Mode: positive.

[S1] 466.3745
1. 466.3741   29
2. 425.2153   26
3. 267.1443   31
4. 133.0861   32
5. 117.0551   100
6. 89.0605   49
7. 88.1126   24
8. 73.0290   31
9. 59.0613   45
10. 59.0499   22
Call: Ion formula C24H52NO7+; adduct and structure open. Class: Carboxylic acids and derivatives. (p = 0.98). Elutes at 283 s.
Peaks:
  59.0499 = C3H7O+
  73.0290 = C3H5O2+
  117.0551 = C5H9O3+
  267.1443 = C11H23O7+ (loss of C13H29N)
  466.3741 = precursor

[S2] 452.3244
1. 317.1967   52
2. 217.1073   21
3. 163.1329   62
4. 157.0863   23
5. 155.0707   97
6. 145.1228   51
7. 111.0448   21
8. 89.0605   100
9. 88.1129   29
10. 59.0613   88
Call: Ion formula C22H46NO8+; adduct and structure open. (p = 0.97). Elutes at 150 s.
Peaks:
  89.0605 = C4H9O2+
  111.0448 = C6H7O2+
  145.1228 = C8H17O2+
  155.0707 = C8H11O3+
  157.0863 = C8H13O3+
  163.1329 = C8H19O3+
  217.1073 = C10H17O5+

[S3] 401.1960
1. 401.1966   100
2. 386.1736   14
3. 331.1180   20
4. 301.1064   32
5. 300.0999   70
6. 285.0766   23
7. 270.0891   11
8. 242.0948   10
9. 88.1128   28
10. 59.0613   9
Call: [M+H]+ of Schisandrin B (C23H28O6); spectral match. COc1cc2c(c(OC)c1OC)-c1c(cc3c(c1OC)OCO3)CC(C)C(C)C2. Elutes at 184 s.
Peaks:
  285.0766 = C16H13O5+ (loss of C7H16O)
  301.1064 = C17H17O5+ (loss of C6H12O)
  331.1180 = C18H19O6+ (loss of C5H10)
  401.1966 = precursor

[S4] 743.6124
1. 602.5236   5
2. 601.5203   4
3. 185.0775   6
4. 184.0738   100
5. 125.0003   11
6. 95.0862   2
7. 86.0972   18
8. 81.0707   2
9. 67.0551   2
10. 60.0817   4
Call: Lipid SM 37:2;O2 (C42H83N2O6P, [M+H]+); chains and positions are not fixed. (p = 0.97). Elutes at 764 s.
Peaks:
  86.0972 = C5H12N+
  184.0738 = C5H15NO4P+

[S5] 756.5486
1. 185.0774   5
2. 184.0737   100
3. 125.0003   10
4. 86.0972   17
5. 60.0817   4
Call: Lipid PC 34:3 (C42H78NO8P, [M+H]+); chains and positions are not fixed. (p = 0.98). Elutes at 776 s.
Peaks:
  86.0972 = C5H12N+
  125.0003 = C2H6O4P+
  184.0737 = C5H15NO4P+

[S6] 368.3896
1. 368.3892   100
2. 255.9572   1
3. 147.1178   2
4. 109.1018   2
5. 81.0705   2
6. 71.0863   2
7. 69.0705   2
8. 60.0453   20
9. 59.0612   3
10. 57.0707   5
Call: Likely formula C24H49NO ([M+H]+, ion C24H50NO+). Class: Carboxylic acids and derivatives. (p = 0.91). Elutes at 727 s.
Ranked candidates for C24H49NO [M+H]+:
  N-docosylacetamide, CCCCCCCCCCCCCCCCCCCCCCNC(C)=O, p=54%
  not listed, p=46%
Peaks:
  57.0707 = C4H9+
  60.0453 = C2H6NO+
  69.0705 = C5H9+
  71.0863 = C5H11+
  81.0705 = C6H9+
  109.1018 = C8H13+
  368.3892 = precursor

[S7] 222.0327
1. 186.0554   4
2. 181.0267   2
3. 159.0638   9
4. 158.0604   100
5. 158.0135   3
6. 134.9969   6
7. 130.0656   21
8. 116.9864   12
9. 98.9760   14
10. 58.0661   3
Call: Likely formula C11H8ClNO2 ([M+H]+, ion C11H9ClNO2+). (p = 0.93). Elutes at 110 s.
Peaks:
  130.0656 = C9H8N+ (loss of C2HClO2)
  158.0604 = C10H8NO+ (loss of CHClO)

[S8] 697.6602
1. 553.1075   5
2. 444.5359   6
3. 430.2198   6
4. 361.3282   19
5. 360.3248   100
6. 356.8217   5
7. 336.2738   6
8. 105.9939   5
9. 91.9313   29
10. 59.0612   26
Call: Ion formula C44H86N2NaO2+; adduct and structure open. Another ion of the same compound would help confirm this. (p = 0.92). Elutes at 495 s.
Peaks:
  59.0612 = C2H7N2+
  360.3248 = C22H43NNaO+

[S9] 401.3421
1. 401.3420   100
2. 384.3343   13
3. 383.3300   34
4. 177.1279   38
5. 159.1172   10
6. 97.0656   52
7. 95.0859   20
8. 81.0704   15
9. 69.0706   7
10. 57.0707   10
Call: Level 3: C27H44O2 | [M+H]+ | 7-alpha-hydroxy-4-cholesten-3-one or isomer | CC(C)CCCC(C)C1CCC2C3C(O)CC4=CC(=O)CCC4(C)C3CCC12C Alternative with the same formula: 7alpha-Hydroxy-4-cholesten-3-one (CC(C)CCCC(C)C1CCC2C3C(O)C=C4CC(=O)CCC4(C)C3CCC12C). Elutes at 397 s.
Peaks:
  81.0704 = C6H9+
  95.0859 = C7H11+
  97.0656 = C6H9O+
  177.1279 = C12H17O+
  383.3300 = C27H43O+ (loss of H2O)
  401.3420 = precursor

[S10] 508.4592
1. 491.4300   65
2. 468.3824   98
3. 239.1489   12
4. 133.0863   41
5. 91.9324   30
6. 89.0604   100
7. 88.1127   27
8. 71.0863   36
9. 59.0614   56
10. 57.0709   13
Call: Ion formula C28H62NO6+; adduct and structure open. (p = 0.94). Elutes at 489 s.
Peaks:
  57.0709 = C4H9+
  71.0863 = C5H11+
  239.1489 = C10H23O6+
  491.4300 = C28H59O6+ (loss of NH3)

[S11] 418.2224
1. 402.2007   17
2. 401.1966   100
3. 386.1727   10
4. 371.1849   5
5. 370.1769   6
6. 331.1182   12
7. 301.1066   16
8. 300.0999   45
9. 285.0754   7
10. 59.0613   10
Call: Level 2: Schisandrin B | C23H28O6 | [M+NH4]+ | COc1cc2c(c(OC)c1OC)-c1c(cc3c(c1OC)OCO3)CC(C)C(C)C2. Elutes at 186 s.
Peaks:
  301.1066 = C17H17O5+ (loss of C6H15NO)
  331.1182 = C18H19O6+ (loss of C5H13N)
  371.1849 = C22H27O5+ (loss of CH5NO)
  401.1966 = C23H29O6+ (loss of NH3)

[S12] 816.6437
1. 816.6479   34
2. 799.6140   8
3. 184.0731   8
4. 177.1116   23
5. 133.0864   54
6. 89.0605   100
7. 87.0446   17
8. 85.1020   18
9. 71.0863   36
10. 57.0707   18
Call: Likely formula C42H86O13 ([M+NH4]+, ion C42H90NO13+). (p = 0.95). Elutes at 422 s.
Ranked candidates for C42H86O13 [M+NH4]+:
  CCCCCCCCCCCCCCCCCCOCCOCCOCCOCCOCCOCCOCCOCCOCCOCCOCCOCCO, p=49%
  not listed, p=51%
Peaks:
  57.0707 = C4H9+
  71.0863 = C5H11+
  85.1020 = C6H13+
  87.0446 = C4H7O2+
  89.0605 = C4H9O2+
  133.0864 = C6H13O3+
  799.6140 = C42H87O13+ (loss of NH3)
  816.6479 = precursor

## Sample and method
Organism or sample type: Homo sapiens
Instrument: Q-Exactive
Preparation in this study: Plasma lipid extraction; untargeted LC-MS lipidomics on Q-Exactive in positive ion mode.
Method: positive mode LC-MS, Q-Exactive
Material: plasma
Clinical group: normal control
Study: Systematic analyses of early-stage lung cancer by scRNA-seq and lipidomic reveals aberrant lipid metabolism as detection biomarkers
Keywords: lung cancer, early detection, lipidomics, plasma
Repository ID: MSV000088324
